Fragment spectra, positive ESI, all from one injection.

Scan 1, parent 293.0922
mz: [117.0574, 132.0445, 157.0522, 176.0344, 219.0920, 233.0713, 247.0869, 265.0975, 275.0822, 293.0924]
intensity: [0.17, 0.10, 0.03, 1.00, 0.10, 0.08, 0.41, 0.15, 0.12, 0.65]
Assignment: Likely formula C17H12N2O3 ([M+H]+, ion C17H13N2O3+). Likely class: Indoles and derivatives. Retention 5.2 min.
Peak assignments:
- 117.0574: C8H7N+•
- 132.0445: C8H6NO+ (loss of C9H7NO2)
- 176.0344: C9H6NO3+ (loss of C8H7N)
- 219.0920: C15H11N2+ (loss of C2H2O3)
- 233.0713: C15H9N2O+ (loss of C2H4O2)
- 247.0869: C16H11N2O+ (loss of CH2O2)
- 265.0975: C16H13N2O2+ (loss of CO)
- 275.0822: C17H11N2O2+ (loss of H2O)
- 293.0924: C17H13N2O3+ precursor

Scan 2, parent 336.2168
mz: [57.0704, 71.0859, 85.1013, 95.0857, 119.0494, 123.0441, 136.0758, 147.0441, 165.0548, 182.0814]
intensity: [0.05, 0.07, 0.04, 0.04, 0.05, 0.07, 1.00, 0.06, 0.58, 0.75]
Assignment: Neutral formula C19H29NO4 ([M+H]+); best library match C10:0 N-Acyl Tyrosine, SMILES c1(O)ccc(CC(NC(=O)CCCCCCCCC)C(=O)O)cc1. Stereochemistry is not determined. Retention 5.3 min.
Peak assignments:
- 57.0704: C4H9+ (*CCCC)
- 71.0859: C5H11+ (*CCCCC)
- 85.1013: C6H13+ (*CCCCCC)
- 95.0857: C7H11+
- 119.0494: C8H7O+
- 123.0441: C7H7O2+
- 136.0758: C8H10NO+ tyrosine immonium
- 147.0441: C9H7O2+ (loss of C10H23NO2)
- 165.0548: C9H9O3+ (*C(Cc1ccc(O)cc1)C(=O)O)
- 182.0814: C9H12NO3+ (*NC(Cc1ccc(O)cc1)C(=O)O)

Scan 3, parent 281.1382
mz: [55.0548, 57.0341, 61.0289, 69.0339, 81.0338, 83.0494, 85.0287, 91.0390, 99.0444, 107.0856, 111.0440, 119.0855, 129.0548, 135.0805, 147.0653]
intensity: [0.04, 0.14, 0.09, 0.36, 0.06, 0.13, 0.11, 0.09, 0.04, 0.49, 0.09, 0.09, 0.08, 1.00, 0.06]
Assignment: Ion formula C15H21O5+; adduct and structure open. Retention 5.5 min.
Structure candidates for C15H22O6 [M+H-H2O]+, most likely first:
- Cc1ccc(C2OC(CO)C(O)C(C(O)CO)O2)cc1C (0.27)
- Cc1ccc(C2OCC(O)C(C(O)C(O)CO)O2)cc1C (0.09)
- Cc1ccc(C2OCC(O)C(C(O)C(O)CO)O2)c(C)c1 (0.07)
- none of these (0.57)
Peak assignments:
- 57.0341: C3H5O+
- 61.0289: C2H5O2+
- 69.0339: C4H5O+
- 81.0338: C5H5O+
- 83.0494: C5H7O+ (loss of C10H14O4)
- 85.0287: C4H5O2+ (loss of C11H16O3)
- 91.0390: C3H7O3+ (loss of C12H14O2)
- 107.0856: C8H11+ (loss of C7H10O5)
- 111.0440: C6H7O2+ (loss of C9H14O3)
- 119.0855: C9H11+ (loss of C6H10O5)
- 129.0548: C6H9O3+ (loss of C9H12O2)
- 135.0805: C9H11O+ (loss of C6H10O4)
- 147.0653: C6H11O4+ (loss of C9H10O)

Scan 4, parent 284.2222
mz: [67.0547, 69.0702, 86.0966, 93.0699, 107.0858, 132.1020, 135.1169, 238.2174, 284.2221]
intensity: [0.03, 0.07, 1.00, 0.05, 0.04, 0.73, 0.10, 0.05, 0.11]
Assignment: Likely formula C16H29NO3 ([M+H]+, ion C16H30NO3+). Likely class: Carboxylic acids and derivatives. Retention 5.7 min.
Peak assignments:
- 69.0702: C5H9+
- 86.0966: C5H12N+ (loss of C11H18O3)
- 93.0699: C7H9+ (loss of C9H21NO3)
- 107.0858: C8H11+ (loss of C8H19NO3)
- 132.1020: C6H14NO2+ (loss of C10H16O)
- 135.1169: C10H15+ (loss of C6H15NO3)
- 238.2174: C15H28NO+ (loss of CH2O2)
- 284.2221: C16H30NO3+ precursor

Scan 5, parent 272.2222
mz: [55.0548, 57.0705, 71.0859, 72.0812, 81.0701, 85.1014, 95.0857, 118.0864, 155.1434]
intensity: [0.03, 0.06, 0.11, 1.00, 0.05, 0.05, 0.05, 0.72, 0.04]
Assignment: Level 3: related to the [M+H]+ ion of Leu-C10:0, CCCCCCCCCC(=O)NC(CC(C)C)C(=O)O, with -CH2 (-14.0157 Da). 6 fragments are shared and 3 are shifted. That gives C15H29NO3 ([M+H]+). Probably one CH2 fewer (demethylated form or lower homolog); the site is not known. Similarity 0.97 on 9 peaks. Retention 5.7 min.
Peak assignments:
- 55.0548: C4H7+
- 57.0705: C4H9+
- 71.0859: C5H11+
- 72.0812: C4H10N+
- 81.0701: C6H9+ (loss of C9H21NO3)
- 85.1014: C6H13+ (loss of C9H17NO3)
- 95.0857: C7H11+ (loss of C8H19NO3)
- 118.0864: C5H12NO2+ (loss of C10H18O)
- 155.1434: C10H19O+ (loss of C5H11NO2)

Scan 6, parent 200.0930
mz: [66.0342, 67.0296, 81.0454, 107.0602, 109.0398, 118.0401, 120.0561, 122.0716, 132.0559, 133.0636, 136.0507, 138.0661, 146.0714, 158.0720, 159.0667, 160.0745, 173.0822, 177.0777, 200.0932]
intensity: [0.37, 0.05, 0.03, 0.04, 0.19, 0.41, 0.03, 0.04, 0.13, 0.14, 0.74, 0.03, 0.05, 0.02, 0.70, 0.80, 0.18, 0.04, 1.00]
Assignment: Ion formula C10H10N5+; adduct and structure open. Retention 9.5 min.
Peak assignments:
- 66.0342: C4H4N+ (loss of C6H6N4)
- 67.0296: C3H3N2+ (loss of C7H7N3)
- 107.0602: C6H7N2+ (loss of C4H3N3)
- 118.0401: C6H4N3+ (loss of C4H6N2)
- 122.0716: C6H8N3+ (loss of C4H2N2)
- 132.0559: C7H6N3+ (loss of C3H4N2)
- 133.0636: C7H7N3+•
- 146.0714: C8H8N3+ (loss of C2H2N2)
- 159.0667: C8H7N4+ (loss of C2H3N)
- 160.0745: C8H8N4+•
- 173.0822: C9H9N4+ (loss of HCN)
- 200.0932: C10H10N5+ precursor

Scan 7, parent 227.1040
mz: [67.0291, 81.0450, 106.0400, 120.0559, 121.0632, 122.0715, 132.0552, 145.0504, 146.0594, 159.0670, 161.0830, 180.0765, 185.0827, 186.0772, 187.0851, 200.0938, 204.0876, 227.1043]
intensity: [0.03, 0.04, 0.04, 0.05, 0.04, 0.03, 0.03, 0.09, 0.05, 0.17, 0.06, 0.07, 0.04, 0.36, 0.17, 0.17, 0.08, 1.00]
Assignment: Ion formula probably C11H11N6+. Retention 11.4 min.
Peak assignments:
- 67.0291: C3H3N2+ (loss of C8H8N4)
- 81.0450: C4H5N2+ (loss of C7H6N4)
- 106.0400: C5H4N3+ (loss of C6H7N3)
- 120.0559: C6H6N3+ (loss of C5H5N3)
- 122.0715: C6H8N3+ (loss of C5H3N3)
- 132.0552: C7H6N3+ (loss of C4H5N3)
- 145.0504: C7H5N4+ (loss of C4H6N2)
- 146.0594: C7H6N4+•
- 159.0670: C8H7N4+ (loss of C3H4N2)
- 161.0830: C8H9N4+ (loss of C3H2N2)
- 185.0827: C10H9N4+ (loss of CH2N2)
- 186.0772: C9H8N5+ (loss of C2H3N)
- 187.0851: C9H9N5+•
- 200.0938: C10H10N5+ (loss of HCN)
- 227.1043: C11H11N6+ precursor

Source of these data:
Source given for the study: Bacteria
Instrument: Q Exactive
Sample: strain: JB182
Data set: Cheese culture extracts 20190516
MassIVE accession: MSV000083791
